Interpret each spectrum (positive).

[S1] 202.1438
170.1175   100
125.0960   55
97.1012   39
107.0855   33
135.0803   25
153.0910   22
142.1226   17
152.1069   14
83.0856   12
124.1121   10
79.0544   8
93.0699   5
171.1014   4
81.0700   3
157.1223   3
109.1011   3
Composition C10H20NO3+; not identified further. Eluted at 5.6 min.
Peaks: 79.0544 C6H7+ | 83.0856 C6H11+ | 93.0699 C7H9+ | 97.1012 C7H13+ | 107.0855 C8H11+ loss of C2H9NO3 | 124.1121 C8H14N+ loss of C2H6O3 | 125.0960 C8H13O+ loss of C2H7NO2 | 135.0803 C9H11O+ loss of CH9NO2 | 142.1226 C8H16NO+ loss of C2H4O2 | 152.1069 C9H14NO+ loss of CH6O2 | 153.0910 C9H13O2+ loss of CH7NO | 170.1175 C9H16NO2+ loss of CH4O

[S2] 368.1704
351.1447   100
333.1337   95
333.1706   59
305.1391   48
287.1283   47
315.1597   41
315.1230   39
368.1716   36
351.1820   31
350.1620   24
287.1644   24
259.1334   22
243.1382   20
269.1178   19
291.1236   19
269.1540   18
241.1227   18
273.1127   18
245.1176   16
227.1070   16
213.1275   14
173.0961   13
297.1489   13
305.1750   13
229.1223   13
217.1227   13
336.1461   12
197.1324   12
Ion C18H26NO7+, likely [M+NH4]+ of C18H22O7; structure open. Eluted at 5.4 min.
Peaks: 173.0961 C12H13O+ | 197.1324 C15H17+ | 213.1275 C15H17O+ | 217.1227 C14H17O2+ | 227.1070 C15H15O2+ | 229.1223 C15H17O2+ | 241.1227 C16H17O2+ | 243.1382 C16H19O2+ | 245.1176 C15H17O3+ | 259.1334 C16H19O3+ | 269.1178 C17H17O3+ loss of CH9NO4 | 273.1127 C16H17O4+ loss of C2H9NO3 | 287.1283 C17H19O4+ loss of CH7NO3 | 291.1236 C16H19O5+ loss of C2H7NO2 | 305.1391 C17H21O5+ loss of CH5NO2 | 315.1230 C18H19O5+ loss of 2 H2O + NH3 | 333.1337 C18H21O6+ loss of H2O + NH3 | 351.1447 C18H23O7+ loss of NH3 | 368.1716 C18H26NO7+ precursor

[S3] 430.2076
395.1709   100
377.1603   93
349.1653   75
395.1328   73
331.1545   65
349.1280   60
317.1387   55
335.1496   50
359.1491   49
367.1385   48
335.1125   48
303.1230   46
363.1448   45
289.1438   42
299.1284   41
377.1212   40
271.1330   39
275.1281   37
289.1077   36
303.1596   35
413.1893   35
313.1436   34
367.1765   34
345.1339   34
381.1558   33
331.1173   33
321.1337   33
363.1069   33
Ion C20H32NO9+, likely [M+NH4]+ of C20H28O9; structure open. Eluted at 5.6 min.
Peaks: 271.1330 C17H19O3+ | 289.1438 C17H21O4+ | 299.1284 C18H19O4+ | 303.1230 C17H19O5+ | 303.1596 C18H23O4+ | 313.1436 C19H21O4+ | 317.1387 C18H21O5+ | 321.1337 C17H21O6+ | 331.1173 C18H19O6+ loss of C2H13NO3 | 331.1545 C19H23O5+ loss of CH9NO4 | 335.1125 C17H19O7+ loss of C3H13NO2 | 335.1496 C18H23O6+ loss of C2H9NO3 | 345.1339 C19H21O6+ loss of CH11NO3 | 349.1280 C18H21O7+ loss of C2H11NO2 | 349.1653 C19H25O6+ loss of CH7NO3 | 359.1491 C20H23O6+ loss of H9NO3 | 363.1448 C19H23O7+ loss of CH9NO2 | 367.1385 C18H23O8+ loss of C2H9NO | 367.1765 C19H27O7+ loss of CH5NO2 | 377.1603 C20H25O7+ loss of 2 H2O + NH3 | 381.1558 C19H25O8+ loss of CH7NO | 395.1709 C20H27O8+ loss of H2O + NH3

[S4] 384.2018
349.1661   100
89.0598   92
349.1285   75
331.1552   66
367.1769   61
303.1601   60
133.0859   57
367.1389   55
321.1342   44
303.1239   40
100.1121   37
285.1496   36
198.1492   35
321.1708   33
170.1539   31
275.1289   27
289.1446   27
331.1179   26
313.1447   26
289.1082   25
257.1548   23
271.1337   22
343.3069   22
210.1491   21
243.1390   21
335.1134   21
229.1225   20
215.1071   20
Composition C19H30NO7+; not identified further. Eluted at 5.8 min.
Peaks: 89.0598 C4H9O2+ | 133.0859 C6H13O3+ | 170.1539 C10H20NO+ | 198.1492 C11H20NO2+ | 210.1491 C12H20NO2+ | 243.1390 C16H19O2+ | 257.1548 C17H21O2+ | 271.1337 C17H19O3+ | 275.1289 C16H19O4+ | 285.1496 C18H21O3+ loss of CH9NO4 | 289.1082 C16H17O5+ loss of C3H13NO2 | 289.1446 C17H21O4+ loss of C2H9NO3 | 303.1239 C17H19O5+ loss of C2H11NO2 | 303.1601 C18H23O4+ loss of CH7NO3 | 313.1447 C19H21O4+ loss of H9NO3 | 321.1342 C17H21O6+ loss of C2H9NO | 321.1708 C18H25O5+ loss of CH5NO2 | 331.1552 C19H23O5+ loss of 2 H2O + NH3 | 349.1661 C19H25O6+ loss of H2O + NH3 | 367.1769 C19H27O7+ loss of NH3

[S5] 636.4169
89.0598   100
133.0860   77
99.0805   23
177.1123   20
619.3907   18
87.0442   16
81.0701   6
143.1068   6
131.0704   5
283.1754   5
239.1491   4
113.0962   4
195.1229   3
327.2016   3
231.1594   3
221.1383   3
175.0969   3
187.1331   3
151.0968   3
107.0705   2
Ion C28H62NO14+, likely [M+NH4]+ of C28H58O14; structure open. Eluted at 5.5 min.
Peaks: 81.0701 C6H9+ | 87.0442 C4H7O2+ | 89.0598 C4H9O2+ | 99.0805 C6H11O+ | 131.0704 C6H11O3+ | 133.0860 C6H13O3+ | 143.1068 C8H15O2+ | 177.1123 C8H17O4+ | 239.1491 C10H23O6+ | 283.1754 C12H27O7+ | 619.3907 C28H59O14+ loss of NH3

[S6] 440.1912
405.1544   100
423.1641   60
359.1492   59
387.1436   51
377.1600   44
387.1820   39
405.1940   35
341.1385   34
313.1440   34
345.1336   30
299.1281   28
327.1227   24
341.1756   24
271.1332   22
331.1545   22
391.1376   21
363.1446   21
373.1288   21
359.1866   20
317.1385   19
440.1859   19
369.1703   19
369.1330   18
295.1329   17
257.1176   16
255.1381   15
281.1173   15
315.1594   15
Ion C21H30NO9+, likely [M+NH4]+ of C21H26O9; structure open. Eluted at 5.6 min.
Peaks: 255.1381 C17H19O2+ | 257.1176 C16H17O3+ | 271.1332 C17H19O3+ | 281.1173 C18H17O3+ | 295.1329 C19H19O3+ | 299.1281 C18H19O4+ | 313.1440 C19H21O4+ | 315.1594 C19H23O4+ | 317.1385 C18H21O5+ | 327.1227 C19H19O5+ | 331.1545 C19H23O5+ | 341.1385 C20H21O5+ loss of CH9NO4 | 345.1336 C19H21O6+ loss of C2H9NO3 | 359.1492 C20H23O6+ loss of CH7NO3 | 363.1446 C19H23O7+ loss of C2H7NO2 | 369.1330 C21H21O6+ loss of H9NO3 | 373.1288 C20H21O7+ loss of CH9NO2 | 377.1600 C20H25O7+ loss of CH5NO2 | 387.1436 C21H23O7+ loss of 2 H2O + NH3 | 391.1376 C20H23O8+ loss of CH7NO | 405.1544 C21H25O8+ loss of H2O + NH3 | 423.1641 C21H27O9+ loss of NH3

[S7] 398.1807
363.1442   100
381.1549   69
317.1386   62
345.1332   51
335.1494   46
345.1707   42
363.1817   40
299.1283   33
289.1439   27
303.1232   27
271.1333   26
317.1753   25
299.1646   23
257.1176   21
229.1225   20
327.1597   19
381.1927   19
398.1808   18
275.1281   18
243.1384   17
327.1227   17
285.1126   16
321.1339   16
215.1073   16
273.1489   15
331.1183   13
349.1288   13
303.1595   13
Ion C19H28NO8+, likely [M+NH4]+ of C19H24O8; structure open. Eluted at 5.5 min.
Peaks: 215.1073 C14H15O2+ | 229.1225 C15H17O2+ | 243.1384 C16H19O2+ | 257.1176 C16H17O3+ | 271.1333 C17H19O3+ | 273.1489 C17H21O3+ | 275.1281 C16H19O4+ | 285.1126 C17H17O4+ | 289.1439 C17H21O4+ | 299.1283 C18H19O4+ loss of CH9NO4 | 303.1232 C17H19O5+ loss of C2H9NO3 | 303.1595 C18H23O4+ loss of CH5NO4 | 317.1386 C18H21O5+ loss of CH7NO3 | 321.1339 C17H21O6+ loss of C2H7NO2 | 327.1227 C19H19O5+ loss of H9NO3 | 331.1183 C18H19O6+ loss of CH9NO2 | 335.1494 C18H23O6+ loss of CH5NO2 | 345.1332 C19H21O6+ loss of 2 H2O + NH3 | 349.1288 C18H21O7+ loss of CH7NO | 363.1442 C19H23O7+ loss of H2O + NH3 | 381.1549 C19H25O8+ loss of NH3 | 398.1808 C19H28NO8+ precursor

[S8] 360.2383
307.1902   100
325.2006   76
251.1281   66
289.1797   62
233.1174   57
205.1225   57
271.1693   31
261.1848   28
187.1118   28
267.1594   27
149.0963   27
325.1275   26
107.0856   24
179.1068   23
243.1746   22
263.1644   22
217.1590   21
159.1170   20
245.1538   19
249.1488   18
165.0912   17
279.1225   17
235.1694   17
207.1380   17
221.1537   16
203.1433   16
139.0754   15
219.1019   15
Ion C18H34NO6+, likely [M+NH4]+ of C18H30O6; structure open. Eluted at 5.4 min.
Peaks: 107.0856 C8H11+ | 139.0754 C8H11O2+ | 149.0963 C10H13O+ | 159.1170 C12H15+ | 165.0912 C10H13O2+ | 179.1068 C11H15O2+ | 187.1118 C13H15O+ | 217.1590 C15H21O+ | 235.1694 C15H23O2+ | 243.1746 C17H23O+ | 245.1538 C16H21O2+ | 249.1488 C15H21O3+ | 261.1848 C17H25O2+ loss of CH9NO4 | 263.1644 C16H23O3+ loss of C2H11NO3 | 267.1594 C15H23O4+ loss of C3H11NO2 | 271.1693 C18H23O2+ loss of H11NO4 | 289.1797 C18H25O3+ loss of H9NO3 | 307.1902 C18H27O4+ loss of 2 H2O + NH3 | 325.2006 C18H29O5+ loss of H2O + NH3

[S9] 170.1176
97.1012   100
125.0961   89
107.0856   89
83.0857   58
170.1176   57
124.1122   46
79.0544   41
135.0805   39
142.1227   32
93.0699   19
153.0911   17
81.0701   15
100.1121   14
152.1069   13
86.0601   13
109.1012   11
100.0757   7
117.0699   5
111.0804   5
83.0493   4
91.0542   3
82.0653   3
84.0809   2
Composition C9H16NO2+; not identified further. Possibly formed in the source. Eluted at 5.6 min.
Peaks: 79.0544 C6H7+ loss of C3H9NO2 | 81.0701 C6H9+ loss of C3H7NO2 | 83.0857 C6H11+ loss of C3H5NO2 | 86.0601 C4H8NO+ loss of C5H8O | 93.0699 C7H9+ loss of C2H7NO2 | 97.1012 C7H13+ loss of C2H3NO2 | 100.0757 C5H10NO+ loss of C4H6O | 100.1121 C6H14N+ loss of C3H2O2 | 107.0856 C8H11+ loss of CH5NO2 | 109.1012 C8H13+ loss of CH3NO2 | 111.0804 C7H11O+ loss of C2H5NO | 117.0699 C9H9+ loss of 2 H2O + NH3 | 124.1122 C8H14N+ loss of CH2O2 | 125.0961 C8H13O+ loss of CH3NO | 135.0805 C9H11O+ loss of H2O + NH3 | 142.1227 C8H16NO+ loss of CO | 152.1069 C9H14NO+ loss of H2O | 153.0911 C9H13O2+ loss of NH3 | 170.1176 C9H16NO2+ precursor

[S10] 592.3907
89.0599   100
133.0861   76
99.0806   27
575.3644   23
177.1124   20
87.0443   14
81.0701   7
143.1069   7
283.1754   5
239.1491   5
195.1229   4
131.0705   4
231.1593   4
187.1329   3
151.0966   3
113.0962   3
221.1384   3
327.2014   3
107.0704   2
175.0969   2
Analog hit: dodecaethylene glycol | OCCOCCOCCOCCOCCOCCOCCOCCOCCOCCOCCOCCO | [M+NH4]+ | delta +28.0313 | +C2H4. (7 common, 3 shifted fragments) Formula C26H54O13, [M+NH4]+. The link is tentative. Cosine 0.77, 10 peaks. Eluted at 5.4 min.
Peaks: 87.0443 C4H7O2+ | 89.0599 C4H9O2+ | 131.0705 C6H11O3+ | 133.0861 C6H13O3+ | 175.0969 C8H15O4+ | 177.1124 C8H17O4+ | 221.1384 C10H21O5+ | 575.3644 C26H55O13+ loss of NH3

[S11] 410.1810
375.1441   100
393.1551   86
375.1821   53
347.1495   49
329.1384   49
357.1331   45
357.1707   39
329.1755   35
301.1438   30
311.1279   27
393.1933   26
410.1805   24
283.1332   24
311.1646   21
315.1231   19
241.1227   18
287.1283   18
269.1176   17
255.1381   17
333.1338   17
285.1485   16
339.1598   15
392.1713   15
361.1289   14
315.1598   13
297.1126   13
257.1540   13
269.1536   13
Ion C20H28NO8+, likely [M+NH4]+ of C20H24O8; structure open. Eluted at 5.6 min.
Peaks: 241.1227 C16H17O2+ | 255.1381 C17H19O2+ | 257.1540 C17H21O2+ | 269.1176 C17H17O3+ | 269.1536 C18H21O2+ | 283.1332 C18H19O3+ | 285.1485 C18H21O3+ | 287.1283 C17H19O4+ | 297.1126 C18H17O4+ | 301.1438 C18H21O4+ | 311.1279 C19H19O4+ loss of CH9NO4 | 315.1231 C18H19O5+ loss of C2H9NO3 | 315.1598 C19H23O4+ loss of CH5NO4 | 329.1384 C19H21O5+ loss of CH7NO3 | 333.1338 C18H21O6+ loss of C2H7NO2 | 347.1495 C19H23O6+ loss of CH5NO2 | 357.1331 C20H21O6+ loss of 2 H2O + NH3 | 361.1289 C19H21O7+ loss of CH7NO | 375.1441 C20H23O7+ loss of H2O + NH3 | 392.1713 C20H26NO7+ loss of H2O | 393.1551 C20H25O8+ loss of NH3 | 410.1805 C20H28NO8+ precursor

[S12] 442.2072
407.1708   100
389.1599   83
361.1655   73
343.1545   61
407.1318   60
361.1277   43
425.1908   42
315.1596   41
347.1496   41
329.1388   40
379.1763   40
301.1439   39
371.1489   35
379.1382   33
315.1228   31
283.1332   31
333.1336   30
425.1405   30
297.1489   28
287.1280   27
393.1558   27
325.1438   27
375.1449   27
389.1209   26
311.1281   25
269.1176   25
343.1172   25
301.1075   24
Ion C21H32NO9+, likely [M+NH4]+ of C21H28O9; structure open. Eluted at 5.5 min.
Peaks: 283.1332 C18H19O3+ | 297.1489 C19H21O3+ | 301.1439 C18H21O4+ | 311.1281 C19H19O4+ | 315.1228 C18H19O5+ | 315.1596 C19H23O4+ | 325.1438 C20H21O4+ | 329.1388 C19H21O5+ | 333.1336 C18H21O6+ | 343.1172 C19H19O6+ loss of C2H13NO3 | 343.1545 C20H23O5+ loss of CH9NO4 | 347.1496 C19H23O6+ loss of C2H9NO3 | 361.1277 C19H21O7+ loss of C2H11NO2 | 361.1655 C20H25O6+ loss of CH7NO3 | 371.1489 C21H23O6+ loss of H9NO3 | 375.1449 C20H23O7+ loss of CH9NO2 | 379.1382 C19H23O8+ loss of C2H9NO | 379.1763 C20H27O7+ loss of CH5NO2 | 389.1599 C21H25O7+ loss of 2 H2O + NH3 | 393.1558 C20H25O8+ loss of CH7NO | 407.1708 C21H27O8+ loss of H2O + NH3

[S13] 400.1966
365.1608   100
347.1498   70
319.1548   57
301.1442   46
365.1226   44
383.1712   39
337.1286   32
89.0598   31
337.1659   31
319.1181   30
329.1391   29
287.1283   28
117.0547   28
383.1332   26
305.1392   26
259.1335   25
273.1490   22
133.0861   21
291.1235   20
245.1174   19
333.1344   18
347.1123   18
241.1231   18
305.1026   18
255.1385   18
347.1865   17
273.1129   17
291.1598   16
Ion C19H30NO8+, likely [M+NH4]+ of C19H26O8; structure open. Eluted at 5.4 min.
Peaks: 89.0598 C4H9O2+ | 117.0547 C5H9O3+ | 133.0861 C6H13O3+ | 241.1231 C16H17O2+ | 255.1385 C17H19O2+ | 259.1335 C16H19O3+ | 273.1129 C16H17O4+ | 273.1490 C17H21O3+ | 287.1283 C17H19O4+ | 291.1235 C16H19O5+ | 291.1598 C17H23O4+ | 301.1442 C18H21O4+ loss of CH9NO4 | 305.1026 C16H17O6+ loss of C3H13NO2 | 305.1392 C17H21O5+ loss of C2H9NO3 | 319.1181 C17H19O6+ loss of C2H11NO2 | 319.1548 C18H23O5+ loss of CH7NO3 | 329.1391 C19H21O5+ loss of H9NO3 | 333.1344 C18H21O6+ loss of CH9NO2 | 337.1286 C17H21O7+ loss of C2H9NO | 337.1659 C18H25O6+ loss of CH5NO2 | 347.1498 C19H23O6+ loss of 2 H2O + NH3 | 365.1608 C19H25O7+ loss of H2O + NH3 | 383.1712 C19H27O8+ loss of NH3

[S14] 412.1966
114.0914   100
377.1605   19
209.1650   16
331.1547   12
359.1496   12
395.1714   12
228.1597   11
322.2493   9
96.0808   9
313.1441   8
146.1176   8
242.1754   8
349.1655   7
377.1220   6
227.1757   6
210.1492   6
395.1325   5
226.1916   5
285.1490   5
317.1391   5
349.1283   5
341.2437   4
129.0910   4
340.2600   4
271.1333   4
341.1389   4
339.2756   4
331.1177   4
Composition C20H30NO8+; not identified further. Eluted at 5.4 min.
Peaks: 129.0910 C7H13O2+ | 210.1492 C12H20NO2+ | 228.1597 C12H22NO3+ | 242.1754 C13H24NO3+ | 271.1333 C17H19O3+ | 285.1490 C18H21O3+ | 313.1441 C19H21O4+ loss of CH9NO4 | 317.1391 C18H21O5+ loss of C2H9NO3 | 331.1547 C19H23O5+ loss of CH7NO3 | 341.1389 C20H21O5+ loss of H9NO3 | 349.1283 C18H21O7+ loss of C2H9NO | 349.1655 C19H25O6+ loss of CH5NO2 | 359.1496 C20H23O6+ loss of 2 H2O + NH3 | 377.1605 C20H25O7+ loss of H2O + NH3 | 395.1714 C20H27O8+ loss of NH3

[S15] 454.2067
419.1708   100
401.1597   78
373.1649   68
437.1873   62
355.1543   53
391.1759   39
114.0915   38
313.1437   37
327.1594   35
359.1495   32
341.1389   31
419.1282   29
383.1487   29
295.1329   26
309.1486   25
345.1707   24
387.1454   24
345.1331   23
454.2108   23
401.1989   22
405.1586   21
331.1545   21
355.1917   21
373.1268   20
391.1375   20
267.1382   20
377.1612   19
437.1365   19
Composition C22H32NO9+; not identified further. Eluted at 5.7 min.
Peaks: 295.1329 C19H19O3+ | 309.1486 C20H21O3+ | 313.1437 C19H21O4+ | 327.1594 C20H23O4+ | 331.1545 C19H23O5+ | 341.1389 C20H21O5+ | 345.1331 C19H21O6+ | 345.1707 C20H25O5+ | 355.1543 C21H23O5+ loss of CH9NO4 | 359.1495 C20H23O6+ loss of C2H9NO3 | 373.1649 C21H25O6+ loss of CH7NO3 | 377.1612 C20H25O7+ loss of C2H7NO2 | 383.1487 C22H23O6+ loss of H9NO3 | 387.1454 C21H23O7+ loss of CH9NO2 | 391.1759 C21H27O7+ loss of CH5NO2 | 401.1597 C22H25O7+ loss of 2 H2O + NH3 | 419.1708 C22H27O8+ loss of H2O + NH3 | 454.2108 C22H32NO9+ precursor

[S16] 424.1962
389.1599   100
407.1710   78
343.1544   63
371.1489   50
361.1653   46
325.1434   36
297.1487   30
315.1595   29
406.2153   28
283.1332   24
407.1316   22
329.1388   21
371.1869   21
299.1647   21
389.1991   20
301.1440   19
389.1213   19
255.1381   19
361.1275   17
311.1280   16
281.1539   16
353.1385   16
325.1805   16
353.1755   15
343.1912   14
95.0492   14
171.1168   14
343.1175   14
Ion C21H30NO8+, likely [M+NH4]+ of C21H26O8; structure open. Eluted at 5.6 min.
Peaks: 95.0492 C6H7O+ | 171.1168 C13H15+ | 255.1381 C17H19O2+ | 281.1539 C19H21O2+ | 283.1332 C18H19O3+ | 297.1487 C19H21O3+ | 299.1647 C19H23O3+ | 301.1440 C18H21O4+ | 311.1280 C19H19O4+ | 315.1595 C19H23O4+ | 325.1434 C20H21O4+ loss of CH9NO4 | 329.1388 C19H21O5+ loss of C2H9NO3 | 343.1175 C19H19O6+ loss of C2H11NO2 | 343.1544 C20H23O5+ loss of CH7NO3 | 353.1385 C21H21O5+ loss of H9NO3 | 361.1275 C19H21O7+ loss of C2H9NO | 361.1653 C20H25O6+ loss of CH5NO2 | 371.1489 C21H23O6+ loss of 2 H2O + NH3 | 389.1599 C21H25O7+ loss of H2O + NH3 | 407.1710 C21H27O8+ loss of NH3

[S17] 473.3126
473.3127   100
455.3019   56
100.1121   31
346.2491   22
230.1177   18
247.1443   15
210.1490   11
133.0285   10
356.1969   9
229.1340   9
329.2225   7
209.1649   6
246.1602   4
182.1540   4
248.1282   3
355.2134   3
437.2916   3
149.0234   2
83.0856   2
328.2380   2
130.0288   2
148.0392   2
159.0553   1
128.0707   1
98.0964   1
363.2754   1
Ion C26H41N4O4+, likely [M+H]+ of C26H40N4O4; structure open. Eluted at 5.8 min.
Peaks: 83.0856 C6H11+ | 100.1121 C6H14N+ | 133.0285 C8H5O2+ | 149.0234 C8H5O3+ | 182.1540 C11H20NO+ | 209.1649 C12H21N2O+ | 210.1490 C12H20NO2+ | 229.1340 C14H17N2O+ | 230.1177 C14H16NO2+ | 246.1602 C14H20N3O+ | 247.1443 C14H19N2O2+ | 248.1282 C14H18NO3+ | 328.2380 C20H30N3O+ | 329.2225 C20H29N2O2+ | 346.2491 C20H32N3O2+ | 355.2134 C20H27N4O2+ | 356.1969 C20H26N3O3+ | 437.2916 C26H37N4O2+ loss of 2 H2O | 455.3019 C26H39N4O3+ loss of H2O | 473.3127 C26H41N4O4+ precursor

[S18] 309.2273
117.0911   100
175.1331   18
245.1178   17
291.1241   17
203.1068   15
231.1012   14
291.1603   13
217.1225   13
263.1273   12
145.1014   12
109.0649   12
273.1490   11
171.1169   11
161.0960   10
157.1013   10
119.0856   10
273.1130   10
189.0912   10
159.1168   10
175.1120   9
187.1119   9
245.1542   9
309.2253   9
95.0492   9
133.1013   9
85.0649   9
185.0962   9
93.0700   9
Ion C15H33O6+, likely [M+H]+ of C15H32O6; structure open. Eluted at 5.5 min.
Peaks: 85.0649 C5H9O+ | 93.0700 C7H9+ | 95.0492 C6H7O+ | 109.0649 C7H9O+ | 117.0911 C6H13O2+ | 119.0856 C9H11+ | 133.1013 C10H13+ | 145.1014 C11H13+ | 157.1013 C12H13+ | 159.1168 C12H15+ | 161.0960 C11H13O+ | 175.1331 C9H19O3+ | 309.2253 C15H33O6+ precursor

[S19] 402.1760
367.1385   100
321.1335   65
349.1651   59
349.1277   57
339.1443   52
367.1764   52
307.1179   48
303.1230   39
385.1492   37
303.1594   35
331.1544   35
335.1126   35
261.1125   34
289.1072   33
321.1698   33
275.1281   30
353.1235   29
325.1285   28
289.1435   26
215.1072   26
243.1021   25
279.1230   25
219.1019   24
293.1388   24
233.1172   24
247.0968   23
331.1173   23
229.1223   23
Ion C18H28NO9+, likely [M+NH4]+ of C18H24O9; structure open. Eluted at 5.4 min.
Peaks: 215.1072 C14H15O2+ | 219.1019 C13H15O3+ | 229.1223 C15H17O2+ | 233.1172 C14H17O3+ | 243.1021 C15H15O3+ | 261.1125 C15H17O4+ | 275.1281 C16H19O4+ | 279.1230 C15H19O5+ | 289.1072 C16H17O5+ | 289.1435 C17H21O4+ | 293.1388 C16H21O5+ | 303.1230 C17H19O5+ loss of CH9NO4 | 307.1179 C16H19O6+ loss of C2H9NO3 | 321.1335 C17H21O6+ loss of CH7NO3 | 325.1285 C16H21O7+ loss of C2H7NO2 | 331.1173 C18H19O6+ loss of H9NO3 | 335.1126 C17H19O7+ loss of CH9NO2 | 339.1443 C17H23O7+ loss of CH5NO2 | 349.1277 C18H21O7+ loss of 2 H2O + NH3 | 353.1235 C17H21O8+ loss of CH7NO | 367.1385 C18H23O8+ loss of H2O + NH3 | 385.1492 C18H25O9+ loss of NH3

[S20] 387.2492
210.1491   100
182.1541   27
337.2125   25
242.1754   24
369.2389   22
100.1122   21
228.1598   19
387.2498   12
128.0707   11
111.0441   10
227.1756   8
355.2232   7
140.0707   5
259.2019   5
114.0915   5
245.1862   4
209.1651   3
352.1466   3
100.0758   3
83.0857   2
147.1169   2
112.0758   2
Ion C19H35N2O6+, likely [M+H]+ of C19H34N2O6; structure open. Eluted at 5.4 min.
Peaks: 100.1122 C6H14N+ | 111.0441 C6H7O2+ | 114.0915 C6H12NO+ | 128.0707 C6H10NO2+ | 140.0707 C7H10NO2+ | 182.1541 C11H20NO+ | 210.1491 C12H20NO2+ | 227.1756 C12H23N2O2+ | 228.1598 C12H22NO3+ | 242.1754 C13H24NO3+ | 259.2019 C13H27N2O3+ | 337.2125 C18H29N2O4+ loss of CH6O2 | 355.2232 C18H31N2O5+ loss of CH4O | 369.2389 C19H33N2O5+ loss of H2O | 387.2498 C19H35N2O6+ precursor

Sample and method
Source given for the study: environmental samples
Acquired on: Q Exactive
Study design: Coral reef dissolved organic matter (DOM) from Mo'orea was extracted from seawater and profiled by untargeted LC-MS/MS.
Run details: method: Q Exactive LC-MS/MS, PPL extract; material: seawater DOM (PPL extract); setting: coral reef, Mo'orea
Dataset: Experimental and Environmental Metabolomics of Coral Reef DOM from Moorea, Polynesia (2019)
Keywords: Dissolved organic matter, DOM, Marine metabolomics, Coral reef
